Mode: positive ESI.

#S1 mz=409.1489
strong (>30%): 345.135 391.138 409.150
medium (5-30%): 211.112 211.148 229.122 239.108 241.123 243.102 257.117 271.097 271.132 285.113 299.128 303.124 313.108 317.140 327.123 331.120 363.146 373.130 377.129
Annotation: Likely formula C20H24O9 ([M+H]+, ion C20H25O9+). Estimated probability 0.91. Retention time: 4.6 min.
Possible structures for C20H24O9 [M+H]+ (probability): CC1C(=O)OC2C(O)C34C5CC(C(C)(C)C)C36CC(=O)OC6OC4(C(=O)O5)C12O (15%); Eurycomanone, C=C1C(O)C2(O)OCC34C(CC5C(C)=CC(=O)C(O)C5(C)C23)OC(=O)C(O)C14O (11%); CC1=CC(=O)C(O)C2(C)C1CC1OC(=O)C(O)C3(O)C(C)C4(O)C(=O)OCC13C42 (3%); none of these (71%)
Peaks: m/z 211.112 C15H15O+; m/z 211.148 C16H19+; m/z 229.122 C15H17O2+; m/z 239.108 C16H15O2+; m/z 241.123 C16H17O2+; m/z 243.102 C15H15O3+; m/z 257.117 C16H17O3+; m/z 271.097 C16H15O4+; m/z 271.132 C17H19O3+; m/z 285.113 C17H17O4+; m/z 299.128 C18H19O4+; m/z 327.123 C19H19O5+; m/z 391.138 C20H23O8+; m/z 409.150 precursor

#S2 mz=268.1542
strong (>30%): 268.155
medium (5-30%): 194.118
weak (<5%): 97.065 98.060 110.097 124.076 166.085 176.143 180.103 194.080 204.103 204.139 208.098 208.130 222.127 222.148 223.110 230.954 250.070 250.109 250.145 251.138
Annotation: Ion formula C14H22NO4+; adduct and structure open. Estimated probability 0.93. Retention time: 1.6 min.
Peaks: m/z 97.065 C6H9O+; m/z 98.060 C5H8NO+; m/z 110.097 C7H12N+; m/z 124.076 C7H10NO+; m/z 176.143 C12H18N+; m/z 180.103 C10H14NO2+; m/z 194.118 C11H16NO2+; m/z 204.139 C13H18NO+; m/z 208.098 C11H14NO3+; m/z 222.148 C13H20NO2+; m/z 268.155 precursor

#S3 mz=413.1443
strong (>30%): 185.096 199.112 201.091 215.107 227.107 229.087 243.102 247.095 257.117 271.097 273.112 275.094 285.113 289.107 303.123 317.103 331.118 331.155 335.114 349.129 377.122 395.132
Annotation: Ion formula C19H25O10+; adduct and structure open. Estimated probability 1.00. Retention time: 4.4 min.
Peaks: m/z 185.096 C13H13O+; m/z 199.112 C14H15O+; m/z 201.091 C13H13O2+; m/z 215.107 C14H15O2+; m/z 227.107 C15H15O2+; m/z 229.087 C14H13O3+; m/z 243.102 C15H15O3+; m/z 257.117 C16H17O3+; m/z 271.097 C16H15O4+; m/z 273.112 C16H17O4+; m/z 285.113 C17H17O4+; m/z 289.107 C16H17O5+; m/z 303.123 C17H19O5+; m/z 317.103 C17H17O6+; m/z 331.118 C18H19O6+; m/z 349.129 C18H21O7+; m/z 377.122 C19H21O8+

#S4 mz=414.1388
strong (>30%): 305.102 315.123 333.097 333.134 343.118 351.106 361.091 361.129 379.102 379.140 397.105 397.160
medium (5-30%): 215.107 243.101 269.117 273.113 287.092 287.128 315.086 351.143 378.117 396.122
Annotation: Ion formula C18H24NO10+; adduct and structure open. Estimated probability 0.96. Retention time: 3.3 min.
Peaks: m/z 215.107 C14H15O2+; m/z 243.101 C15H15O3+; m/z 269.117 C17H17O3+; m/z 273.113 C16H17O4+; m/z 287.092 C16H15O5+; m/z 287.128 C17H19O4+; m/z 305.102 C16H17O6+; m/z 315.086 C17H15O6+; m/z 333.097 C17H17O7+; m/z 361.091 C18H17O8+; m/z 378.117 C18H20NO8+; m/z 379.102 C18H19O9+

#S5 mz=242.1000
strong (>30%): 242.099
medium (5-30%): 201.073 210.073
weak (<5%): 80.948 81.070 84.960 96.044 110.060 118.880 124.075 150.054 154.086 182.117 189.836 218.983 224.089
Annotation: Likely formula C9H17NO5 ([M+Na]+, ion C9H17NNaO5+). Likely class: Organooxygen compounds. This ion alone may not settle the call. Estimated probability 0.92. Retention time: 1.1 min.
Peaks: m/z 81.070 C6H9+; m/z 96.044 C5H6NO+; m/z 110.060 C6H8NO+; m/z 124.075 C7H10NO+; m/z 150.054 C8H8NO2+; m/z 154.086 C8H12NO2+; m/z 201.073 C7H14NaO5+; m/z 210.073 C8H13NNaO4+; m/z 224.089 C9H15NNaO4+; m/z 242.099 precursor

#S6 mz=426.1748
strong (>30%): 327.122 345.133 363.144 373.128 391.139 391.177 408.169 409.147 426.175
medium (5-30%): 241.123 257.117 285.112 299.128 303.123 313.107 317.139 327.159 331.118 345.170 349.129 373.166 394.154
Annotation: Likely formula C20H24O9 ([M+NH4]+, ion C20H28NO9+). Estimated probability 0.97. Retention time: 4.9 min.
Peaks: m/z 241.123 C16H17O2+; m/z 257.117 C16H17O3+; m/z 285.112 C17H17O4+; m/z 299.128 C18H19O4+; m/z 303.123 C17H19O5+; m/z 313.107 C18H17O5+; m/z 317.139 C18H21O5+; m/z 327.122 C19H19O5+; m/z 331.118 C18H19O6+; m/z 345.133 C19H21O6+; m/z 349.129 C18H21O7+; m/z 363.144 C19H23O7+; m/z 373.128 C20H21O7+; m/z 391.139 C20H23O8+; m/z 426.175 precursor

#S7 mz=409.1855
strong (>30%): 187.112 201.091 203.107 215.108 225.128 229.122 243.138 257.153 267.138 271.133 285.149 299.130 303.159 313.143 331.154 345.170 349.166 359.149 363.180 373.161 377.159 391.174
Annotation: Not annotated. Retention time: 7.3 min.

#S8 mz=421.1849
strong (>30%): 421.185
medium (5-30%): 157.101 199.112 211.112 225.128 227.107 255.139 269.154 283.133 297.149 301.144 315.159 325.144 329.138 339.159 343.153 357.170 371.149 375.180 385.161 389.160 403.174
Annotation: Likely formula C22H28O8 ([M+H]+, ion C22H29O8+). Estimated probability 0.87. Retention time: 6.9 min.
Peaks: m/z 157.101 C12H13+; m/z 199.112 C14H15O+; m/z 211.112 C15H15O+; m/z 225.128 C16H17O+; m/z 227.107 C15H15O2+; m/z 255.139 C17H19O2+; m/z 269.154 C18H21O2+; m/z 283.133 C18H19O3+; m/z 297.149 C19H21O3+; m/z 301.144 C18H21O4+; m/z 315.159 C19H23O4+; m/z 325.144 C20H21O4+; m/z 329.138 C19H21O5+; m/z 339.159 C21H23O4+; m/z 343.153 C20H23O5+; m/z 357.170 C21H25O5+; m/z 371.149 C21H23O6+; m/z 375.180 C21H27O6+; m/z 389.160 C21H25O7+; m/z 403.174 C22H27O7+; m/z 421.185 precursor

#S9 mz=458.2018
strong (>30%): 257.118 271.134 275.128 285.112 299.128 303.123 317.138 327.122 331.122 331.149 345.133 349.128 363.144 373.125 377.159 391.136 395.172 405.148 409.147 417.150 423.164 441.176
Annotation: Likely formula C21H28O10 ([M+NH4]+, ion C21H32NO10+). Estimated probability 0.93. Retention time: 6.2 min.
Peaks: m/z 275.128 C16H19O4+; m/z 299.128 C18H19O4+; m/z 317.138 C18H21O5+; m/z 327.122 C19H19O5+; m/z 345.133 C19H21O6+; m/z 349.128 C18H21O7+; m/z 363.144 C19H23O7+; m/z 377.159 C20H25O7+; m/z 423.164 C21H27O9+; m/z 441.176 C21H29O10+

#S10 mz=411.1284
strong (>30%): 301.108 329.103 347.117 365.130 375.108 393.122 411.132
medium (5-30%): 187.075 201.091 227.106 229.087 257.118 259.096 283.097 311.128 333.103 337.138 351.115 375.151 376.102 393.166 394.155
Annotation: No confident match or formula. Retention time: 2.8 min.

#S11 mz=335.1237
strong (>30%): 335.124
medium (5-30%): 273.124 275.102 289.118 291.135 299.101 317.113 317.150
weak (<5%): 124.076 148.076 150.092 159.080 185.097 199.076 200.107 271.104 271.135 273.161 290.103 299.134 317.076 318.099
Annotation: Ion formula C16H19N2O6+; adduct and structure open. Estimated probability 0.96. Retention time: 2.2 min.
Peaks: m/z 124.076 C7H10NO+; m/z 148.076 C9H10NO+; m/z 150.092 C9H12NO+; m/z 159.080 C11H11O+; m/z 185.097 C13H13O+; m/z 199.076 C13H11O2+; m/z 200.107 C13H14NO+; m/z 271.104 C12H17NO6+•; m/z 273.124 C15H17N2O3+; m/z 275.102 C14H15N2O4+; m/z 289.118 C15H17N2O4+; m/z 290.103 C15H16NO5+; m/z 291.135 C15H19N2O4+; m/z 317.113 C16H17N2O5+; m/z 335.124 precursor

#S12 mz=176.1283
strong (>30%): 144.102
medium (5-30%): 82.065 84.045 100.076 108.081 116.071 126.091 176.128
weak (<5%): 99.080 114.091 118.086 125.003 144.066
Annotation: Likely formula C8H17NO3 ([M+H]+, ion C8H18NO3+). Estimated probability 0.96. Retention time: 1.0 min.
Peaks: m/z 82.065 C5H8N+; m/z 84.045 C4H6NO+; m/z 99.080 C6H11O+; m/z 100.076 C5H10NO+; m/z 108.081 C7H10N+; m/z 114.091 C6H12NO+; m/z 116.071 C5H10NO2+; m/z 118.086 C5H12NO2+; m/z 126.091 C7H12NO+; m/z 144.102 C7H14NO2+; m/z 176.128 precursor

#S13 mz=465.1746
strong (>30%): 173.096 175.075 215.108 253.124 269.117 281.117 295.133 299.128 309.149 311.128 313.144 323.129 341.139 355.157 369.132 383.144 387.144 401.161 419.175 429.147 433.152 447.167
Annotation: Unassigned. Retention time: 5.4 min.

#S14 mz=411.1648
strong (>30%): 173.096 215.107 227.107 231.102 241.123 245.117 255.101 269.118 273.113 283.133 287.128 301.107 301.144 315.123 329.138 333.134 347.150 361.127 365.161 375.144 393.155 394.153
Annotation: No annotation. Retention time: 5.4 min.

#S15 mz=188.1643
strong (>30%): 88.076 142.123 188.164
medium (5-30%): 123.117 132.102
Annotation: Ion formula C10H22NO2+; adduct and structure open. Estimated probability 1.00. Retention time: 3.3 min.
Peaks: m/z 88.076 C4H10NO+; m/z 123.117 C9H15+; m/z 132.102 C6H14NO2+; m/z 142.123 C8H16NO+; m/z 188.164 precursor

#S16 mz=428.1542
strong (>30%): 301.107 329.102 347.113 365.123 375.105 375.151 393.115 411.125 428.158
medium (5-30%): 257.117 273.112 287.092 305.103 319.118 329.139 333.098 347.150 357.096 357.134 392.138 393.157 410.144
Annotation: Unknown. Retention time: 3.3 min.

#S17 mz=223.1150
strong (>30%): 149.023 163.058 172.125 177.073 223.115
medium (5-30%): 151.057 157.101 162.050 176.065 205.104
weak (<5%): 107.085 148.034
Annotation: Likely formula C13H18OS ([M+H]+, ion C13H19OS+). Likely class: Thiophenols. Estimated probability 0.90. Retention time: 8.0 min.
Peaks: m/z 107.085 C8H11+; m/z 151.057 C9H11S+; m/z 157.101 C12H13+; m/z 163.058 C10H11S+; m/z 172.125 C13H16+•; m/z 176.065 C11H12S+•; m/z 177.073 C11H13S+; m/z 205.104 C13H17S+; m/z 223.115 precursor

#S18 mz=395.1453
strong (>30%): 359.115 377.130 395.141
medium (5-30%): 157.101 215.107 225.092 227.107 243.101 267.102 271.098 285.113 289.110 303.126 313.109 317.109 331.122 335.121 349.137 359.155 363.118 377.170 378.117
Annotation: Not annotated. Retention time: 3.1 min.

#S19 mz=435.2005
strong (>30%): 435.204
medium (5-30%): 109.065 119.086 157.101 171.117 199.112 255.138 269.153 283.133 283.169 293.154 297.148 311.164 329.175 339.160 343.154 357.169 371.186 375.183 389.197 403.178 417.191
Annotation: Likely formula C23H30O8 ([M+H]+, ion C23H31O8+). Likely class: Prenol lipids. Estimated probability 0.93. Retention time: 7.4 min.
Peaks: m/z 109.065 C7H9O+; m/z 119.086 C9H11+; m/z 157.101 C12H13+; m/z 171.117 C13H15+; m/z 199.112 C14H15O+; m/z 255.138 C17H19O2+; m/z 269.153 C18H21O2+; m/z 283.133 C18H19O3+; m/z 283.169 C19H23O2+; m/z 293.154 C20H21O2+; m/z 297.148 C19H21O3+; m/z 311.164 C20H23O3+; m/z 329.175 C20H25O4+; m/z 339.160 C21H23O4+; m/z 343.154 C20H23O5+; m/z 357.169 C21H25O5+; m/z 371.186 C22H27O5+; m/z 389.197 C22H29O6+; m/z 417.191 C23H29O7+; m/z 435.204 precursor

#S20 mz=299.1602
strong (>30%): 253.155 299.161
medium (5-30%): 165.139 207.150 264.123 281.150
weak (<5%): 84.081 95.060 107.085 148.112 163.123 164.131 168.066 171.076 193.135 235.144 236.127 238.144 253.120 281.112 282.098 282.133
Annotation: Ion formula C14H23N2O5+; adduct and structure open. Estimated probability 0.99. Retention time: 2.4 min.
Peaks: m/z 84.081 C5H10N+; m/z 95.060 C5H7N2+; m/z 107.085 C8H11+; m/z 148.112 C10H14N+; m/z 163.123 C10H15N2+; m/z 164.131 C10H16N2+•; m/z 165.139 C10H17N2+; m/z 168.066 C8H10NO3+; m/z 171.076 C7H11N2O3+; m/z 207.150 C12H19N2O+; m/z 235.144 C13H19N2O2+; m/z 236.127 C13H18NO3+; m/z 238.144 C13H20NO3+; m/z 253.155 C13H21N2O3+; m/z 264.123 C14H18NO4+; m/z 281.150 C14H21N2O4+; m/z 282.133 C14H20NO5+; m/z 299.161 precursor

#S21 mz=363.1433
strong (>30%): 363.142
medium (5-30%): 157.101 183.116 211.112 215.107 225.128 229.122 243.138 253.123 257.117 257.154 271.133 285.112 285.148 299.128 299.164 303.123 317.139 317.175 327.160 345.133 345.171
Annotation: Ion formula C19H23O7+; adduct and structure open. Estimated probability 0.99. Retention time: 5.7 min.
Peaks: m/z 157.101 C12H13+; m/z 183.116 C14H15+; m/z 211.112 C15H15O+; m/z 215.107 C14H15O2+; m/z 225.128 C16H17O+; m/z 229.122 C15H17O2+; m/z 243.138 C16H19O2+; m/z 253.123 C17H17O2+; m/z 257.117 C16H17O3+; m/z 257.154 C17H21O2+; m/z 271.133 C17H19O3+; m/z 285.112 C17H17O4+; m/z 285.148 C18H21O3+; m/z 299.128 C18H19O4+; m/z 303.123 C17H19O5+; m/z 317.139 C18H21O5+; m/z 345.133 C19H21O6+; m/z 363.142 precursor

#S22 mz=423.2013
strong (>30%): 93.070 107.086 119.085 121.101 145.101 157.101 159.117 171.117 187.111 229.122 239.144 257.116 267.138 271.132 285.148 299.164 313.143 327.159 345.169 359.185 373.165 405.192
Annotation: Likely formula C22H30O8 ([M+H]+, ion C22H31O8+). Estimated probability 0.92. Retention time: 7.7 min.
Peaks: m/z 93.070 C7H9+; m/z 107.086 C8H11+; m/z 119.085 C9H11+; m/z 121.101 C9H13+; m/z 145.101 C11H13+; m/z 157.101 C12H13+; m/z 159.117 C12H15+; m/z 171.117 C13H15+; m/z 187.111 C13H15O+; m/z 229.122 C15H17O2+; m/z 257.116 C16H17O3+; m/z 271.132 C17H19O3+; m/z 285.148 C18H21O3+; m/z 299.164 C19H23O3+; m/z 313.143 C19H21O4+; m/z 327.159 C20H23O4+; m/z 345.169 C20H25O5+; m/z 359.185 C21H27O5+; m/z 373.165 C21H25O6+; m/z 405.192 C22H29O7+

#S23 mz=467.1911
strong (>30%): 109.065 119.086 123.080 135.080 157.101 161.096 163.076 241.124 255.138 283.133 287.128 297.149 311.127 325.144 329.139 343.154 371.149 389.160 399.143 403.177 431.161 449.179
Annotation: Ion formula C23H31O10+; adduct and structure open. Estimated probability 0.90. Retention time: 6.3 min.
Peaks: m/z 109.065 C7H9O+; m/z 119.086 C9H11+; m/z 123.080 C8H11O+; m/z 135.080 C9H11O+; m/z 157.101 C12H13+; m/z 161.096 C11H13O+; m/z 163.076 C10H11O2+; m/z 255.138 C17H19O2+; m/z 283.133 C18H19O3+; m/z 287.128 C17H19O4+; m/z 297.149 C19H21O3+; m/z 325.144 C20H21O4+; m/z 329.139 C19H21O5+; m/z 343.154 C20H23O5+; m/z 371.149 C21H23O6+; m/z 389.160 C21H25O7+; m/z 399.143 C22H23O7+

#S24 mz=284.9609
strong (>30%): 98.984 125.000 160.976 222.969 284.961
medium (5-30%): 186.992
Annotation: Level 2: Tris(2-chloroethyl) phosphate | C6H12Cl3O4P | [M+H]+ | O=P(OCCCl)(OCCCl)OCCCl. Compound class: Organic acids and derivatives / Organic phosphoric acids and derivatives. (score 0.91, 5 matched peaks). Retention time: 7.4 min.

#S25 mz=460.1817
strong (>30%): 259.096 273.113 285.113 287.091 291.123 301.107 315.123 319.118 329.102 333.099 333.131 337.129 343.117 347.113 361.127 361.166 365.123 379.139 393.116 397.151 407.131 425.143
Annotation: Ion formula C20H30NO11+; adduct and structure open. Estimated probability 0.99. Retention time: 4.4 min.
Peaks: m/z 285.113 C17H17O4+; m/z 291.123 C16H19O5+; m/z 301.107 C17H17O5+; m/z 315.123 C18H19O5+; m/z 319.118 C17H19O6+; m/z 329.102 C18H17O6+; m/z 343.117 C19H19O6+; m/z 347.113 C18H19O7+; m/z 361.127 C19H21O7+; m/z 365.123 C18H21O8+; m/z 379.139 C19H23O8+; m/z 425.143 C20H25O10+

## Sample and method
Source given for the study: environmental samples
Mass spectrometer: Q Exactive
Study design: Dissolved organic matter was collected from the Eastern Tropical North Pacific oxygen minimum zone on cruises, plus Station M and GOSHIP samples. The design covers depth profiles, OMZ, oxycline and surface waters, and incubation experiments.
Sample metadata: extract: solid phase extraction (PPL), methanol; material: dissolved organic matter from seawater (PPL extract); method: C18 reverse phase, Q Exactive, positive ESI
Study: Lab ETNP 2017 and 2018
Keywords: DOM, marine metabolomes
